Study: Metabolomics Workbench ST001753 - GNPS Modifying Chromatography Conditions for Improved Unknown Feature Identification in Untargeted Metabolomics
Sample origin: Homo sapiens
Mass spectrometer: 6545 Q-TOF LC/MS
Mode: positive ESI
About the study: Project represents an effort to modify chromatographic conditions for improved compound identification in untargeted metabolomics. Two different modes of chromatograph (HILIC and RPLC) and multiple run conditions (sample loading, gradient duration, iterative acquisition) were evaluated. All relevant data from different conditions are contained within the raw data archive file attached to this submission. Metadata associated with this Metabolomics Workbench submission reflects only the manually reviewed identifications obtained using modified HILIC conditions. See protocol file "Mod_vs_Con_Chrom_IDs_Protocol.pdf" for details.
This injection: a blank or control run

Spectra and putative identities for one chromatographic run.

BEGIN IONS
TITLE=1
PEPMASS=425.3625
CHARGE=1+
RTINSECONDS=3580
43.055 9
57.070 48 C4H9+ (piece *CC(C)C)
71.086 100 C5H11+ (piece *CCC(C)C)
81.070 13 C6H9+
85.101 51 C6H13+ (piece *CCCC(C)C)
109.065 16 C7H9O+
127.075 19 C7H11O2+
127.148 4 C9H19+ (piece *CCCCCCC(C)C)
155.070 85 C8H11O3+
END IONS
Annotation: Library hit: DINCH; C26H48O4; [M+H]+; CC(C)CCCCCCOC(=O)C1CCCCC1C(=O)OCCCCCCC(C)C. Isomers are not excluded.

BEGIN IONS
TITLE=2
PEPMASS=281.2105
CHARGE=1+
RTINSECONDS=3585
43.055 56 C3H7+
57.070 67 C4H9+
71.086 100 C5H11+
79.054 7 C6H7+
81.071 99 C6H9+
85.101 48 C6H13+
97.092 4
99.065 4
99.081 4
109.065 22 C7H9O+
127.077 26
155.069 12 C8H11O3+
END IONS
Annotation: Ion formula C17H29O3+; adduct and structure open.

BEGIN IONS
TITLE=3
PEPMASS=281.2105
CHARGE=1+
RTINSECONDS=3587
41.039 16 C3H5+
43.055 49 C3H7+
57.071 100 C4H9+
71.086 86 C5H11+
81.071 89 C6H9+
85.102 17 C6H13+
91.053 4
109.065 16 C7H9O+
115.039 6 C5H7O3+
127.075 10 C7H11O2+
155.069 10
END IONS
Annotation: Ion formula C17H29O3+; adduct and structure open.

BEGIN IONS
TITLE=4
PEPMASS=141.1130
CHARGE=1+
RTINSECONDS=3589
42.034 100 C2H4N+ (loss of C4H9N3)
44.049 14 C2H6N+ (loss of C4H7N3)
58.065 18 C3H8N+ (loss of C3H5N3)
71.060 6 C3H7N2+ (loss of C3H6N2)
85.075 30
96.973 5
98.069 13
112.086 72 C5H10N3+ (loss of CH3N)
123.055 3
141.112 19
END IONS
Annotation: Level 2: Methenamine | C6H12N4 | [M+H]+ | C1N2CN3CN1CN(C2)C3 Regioisomers cannot be ruled out by MS2. Compound class: Organoheterocyclic compounds > Triazinanes.

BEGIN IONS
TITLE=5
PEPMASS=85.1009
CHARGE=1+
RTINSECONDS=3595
40.970 35
41.039 100 C3H5+ (loss of C3H8)
41.064 6
43.056 15
57.054 26
END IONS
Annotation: Ion formula C6H13+; adduct and structure open.

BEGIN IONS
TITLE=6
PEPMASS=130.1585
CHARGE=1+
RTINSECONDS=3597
41.038 70 C3H5+ (loss of C5H15N)
57.070 100 C4H9+ (loss of C4H11N)
71.059 31
74.097 34 C4H12N+ (loss of C4H8)
END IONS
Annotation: Ion formula C8H20N+; adduct and structure open. Likely class: Organonitrogen compounds.

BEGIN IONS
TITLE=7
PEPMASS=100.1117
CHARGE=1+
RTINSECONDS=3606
44.050 100 C2H6N+ (loss of C4H8)
55.055 74 C4H7+ (loss of C2H7N)
71.929 45
END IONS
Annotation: Likely formula C6H13N ([M+H]+, ion C6H14N+).
Structure candidates for C6H13N [M+H]+, most likely first: 0.49 Hexamethyleneimine, C1CCCNCC1; 0.03 4-Methylpiperidine, CC1CCNCC1; 0.48 other

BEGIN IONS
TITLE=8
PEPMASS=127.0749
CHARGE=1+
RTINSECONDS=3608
41.039 27 C3H5+ (loss of C4H6O2)
43.018 9 C2H3O+ (loss of C5H8O)
43.055 29 C3H7+ (loss of C4H4O2)
57.070 14 C4H9+ (loss of C3H2O2)
67.056 5
79.055 43 C6H7+ (loss of CH4O2)
81.044 5
81.070 100 C6H9+ (loss of CH2O2)
END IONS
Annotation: Likely formula C7H10O2 ([M+H]+, ion C7H11O2+).

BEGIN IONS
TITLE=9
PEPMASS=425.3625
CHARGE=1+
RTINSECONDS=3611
43.055 7
57.070 51 C4H9+ (piece *CC(C)C)
71.086 100 C5H11+ (piece *CCC(C)C)
81.070 14 C6H9+
85.101 51 C6H13+ (piece *CCCC(C)C)
109.065 14 C7H9O+
127.075 15 C7H11O2+
127.147 4 C9H19+ (piece *CCCCCCC(C)C)
155.070 81 C8H11O3+
END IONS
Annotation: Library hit: DINCH; C26H48O4; [M+H]+; CC(C)CCCCCCOC(=O)C1CCCCC1C(=O)OCCCCCCC(C)C.

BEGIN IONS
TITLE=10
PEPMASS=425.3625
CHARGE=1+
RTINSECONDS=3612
43.055 10
57.070 59 C4H9+ (piece *CC(C)C)
71.086 100 C5H11+ (piece *CCC(C)C)
81.070 14 C6H9+
85.101 57 C6H13+ (piece *CCCC(C)C)
109.065 18 C7H9O+
127.076 17 C7H11O2+
127.148 5 C9H19+ (piece *CCCCCCC(C)C)
155.071 90 C8H11O3+
END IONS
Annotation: Level 2: DINCH | C26H48O4 | [M+H]+ | CC(C)CCCCCCOC(=O)C1CCCCC1C(=O)OCCCCCCC(C)C Isomers are not excluded.

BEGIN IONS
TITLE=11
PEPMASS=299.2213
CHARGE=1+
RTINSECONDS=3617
43.055 38 C3H7+
45.034 6 C2H5O+
57.070 76 C4H9+
71.085 50 C5H11+
81.070 100 C6H9+
85.097 17
109.065 86 C7H9O+
127.075 42 C7H11O2+
127.111 3
155.070 37 C8H11O3+
177.124 5
179.104 5
254.068 4
END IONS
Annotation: Likely formula C17H30O4 ([M+H]+, ion C17H31O4+).
Structure candidates for C17H30O4 [M+H]+, most likely first: 0.07 2-(7-methyloctoxycarbonyl)cyclohexane-1-carboxylic acid, CC(C)CCCCCCOC(=O)C1CCCCC1C(=O)O (in silico); 0.05 Mono-isononyl-cyclohexane-1,2-dicarboxylate, CCCCC(C)CCCOC(=O)C1CCCCC1C(=O)O; 0.88 other

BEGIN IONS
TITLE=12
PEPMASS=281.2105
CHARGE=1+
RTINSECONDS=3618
43.055 68 C3H7+
57.071 87 C4H9+
71.086 100 C5H11+
81.070 65 C6H9+
85.101 48 C6H13+
109.065 22 C7H9O+
127.078 9
155.070 3
207.080 3
263.249 4
265.204 3
END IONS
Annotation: Ion formula C17H29O3+; adduct and structure open.

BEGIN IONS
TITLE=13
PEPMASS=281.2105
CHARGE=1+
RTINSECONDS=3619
43.055 56 C3H7+
57.070 78 C4H9+
71.086 100 C5H11+
81.070 75 C6H9+
85.101 34 C6H13+
109.063 17
127.074 18 C7H11O2+
END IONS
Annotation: Ion formula C17H29O3+; adduct and structure open.

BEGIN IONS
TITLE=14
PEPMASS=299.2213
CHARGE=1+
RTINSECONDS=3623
43.054 12 C3H7+
57.069 30 C4H9+
58.073 7
71.086 83 C5H11+
81.069 100 C6H9+
85.097 11
85.871 6
109.064 69 C7H9O+
109.092 5
127.074 57
148.026 11
155.068 47
218.881 7
255.074 4
END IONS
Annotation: Ion formula C17H31O4+; adduct and structure open. This ion alone may not settle the call.

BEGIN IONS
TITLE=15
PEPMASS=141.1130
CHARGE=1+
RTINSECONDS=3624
42.034 100 C2H4N+ (loss of C4H9N3)
44.051 25 C2H6N+ (loss of C4H7N3)
58.066 17 C3H8N+ (loss of C3H5N3)
71.060 21 C3H7N2+ (loss of C3H6N2)
85.076 77 C4H9N2+ (loss of C2H4N2)
112.087 51 C5H10N3+ (loss of CH3N)
141.114 15 C6H13N4+ precursor
END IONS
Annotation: [M+H]+ of Methenamine (C6H12N4); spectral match. C1N2CN3CN1CN(C2)C3 Regioisomers cannot be ruled out by MS2. Class: Organoheterocyclic compounds > Triazinanes.

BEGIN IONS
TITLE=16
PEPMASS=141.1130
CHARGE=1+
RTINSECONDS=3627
41.039 8
42.034 100 C2H4N+ (loss of C4H9N3)
44.050 12 C2H6N+ (loss of C4H7N3)
55.056 6
58.065 17 C3H8N+ (loss of C3H5N3)
83.059 5
85.076 26 C4H9N2+ (loss of C2H4N2)
112.085 32
END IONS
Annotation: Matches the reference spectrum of Methenamine. Formula C6H12N4, ion [M+H]+, structure C1N2CN3CN1CN(C2)C3. Class: Organoheterocyclic compounds > Triazinanes.

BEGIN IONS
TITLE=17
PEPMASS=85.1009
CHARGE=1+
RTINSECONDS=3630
40.970 59
41.038 90 C3H5+ (loss of C3H8)
41.069 3
42.034 20
42.040 10
43.054 100 C3H7+ (loss of C3H6)
56.964 15
68.037 73
68.059 7
68.072 6
END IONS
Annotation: Ion formula C6H13+; adduct and structure open.

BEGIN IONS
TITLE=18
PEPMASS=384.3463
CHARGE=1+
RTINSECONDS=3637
44.013 50 CH2NO+
57.034 14 C3H5O+
57.070 100 C4H9+
59.049 59 C3H7O+
81.068 19
83.085 38 C6H11+
85.102 65 C6H13+
95.084 29 C7H11+
97.064 57 C6H9O+
97.100 67
98.099 54
100.073 27
100.112 33 C6H14N+
111.113 41
113.097 29 C7H13O+
123.077 38
125.131 58
128.106 54
131.087 13 C10H11+
149.132 36 C11H17+
167.178 20 C12H23+
209.190 66 C14H25O+
235.240 16
303.275 15
303.301 17
321.317 91 C22H41O+ (loss of CH5NO2)
333.111 38
338.343 90 C22H44NO+ (loss of CH2O2)
END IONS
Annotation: Likely formula C23H45NO3 ([M+H]+, ion C23H46NO3+).

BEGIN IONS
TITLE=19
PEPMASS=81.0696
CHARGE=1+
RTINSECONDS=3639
41.039 100 C3H5+ (loss of C3H4)
53.039 72 C4H5+ (loss of C2H4)
62.963 10
65.038 9 C5H5+ (loss of CH4)
66.047 5
77.039 15
79.055 40
81.070 18 C6H9+ precursor
END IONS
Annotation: Best ion formula, uncertain: C6H9+.

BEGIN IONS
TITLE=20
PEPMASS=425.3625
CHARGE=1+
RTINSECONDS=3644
43.055 6
57.071 49 C4H9+ (piece *CC(C)C)
71.086 100 C5H11+ (piece *CCC(C)C)
81.070 13 C6H9+
85.102 51 C6H13+ (piece *CCCC(C)C)
109.065 13 C7H9O+
127.076 17 C7H11O2+
127.148 4 C9H19+ (piece *CCCCCCC(C)C)
155.070 83 C8H11O3+
END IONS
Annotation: C26H48O4, seen as [M+H]+. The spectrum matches DINCH, CC(C)CCCCCCOC(=O)C1CCCCC1C(=O)OCCCCCCC(C)C (MSI level 2). Isomers are not excluded.

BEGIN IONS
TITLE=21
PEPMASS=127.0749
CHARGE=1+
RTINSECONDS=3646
41.039 11 C3H5+ (loss of C4H6O2)
43.054 33 C3H7+ (loss of C4H4O2)
57.070 5 C4H9+ (loss of C3H2O2)
57.934 6
67.054 13 C5H7+ (loss of C2H4O2)
71.085 4 C5H11+ (loss of C2O2)
79.054 16 C6H7+ (loss of CH4O2)
81.070 100 C6H9+ (loss of CH2O2)
85.049 6
127.074 5
END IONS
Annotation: Likely formula C7H10O2 ([M+H]+, ion C7H11O2+).

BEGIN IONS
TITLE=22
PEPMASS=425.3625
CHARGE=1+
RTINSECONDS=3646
43.055 8
57.070 51 C4H9+ (piece *CC(C)C)
71.086 100 C5H11+ (piece *CCC(C)C)
81.070 13 C6H9+
85.101 54 C6H13+ (piece *CCCC(C)C)
109.064 16 C7H9O+
127.075 17 C7H11O2+
127.148 4 C9H19+ (piece *CCCCCCC(C)C)
155.070 84 C8H11O3+
END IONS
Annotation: Neutral formula C26H48O4 ([M+H]+); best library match DINCH, SMILES CC(C)CCCCCCOC(=O)C1CCCCC1C(=O)OCCCCCCC(C)C.
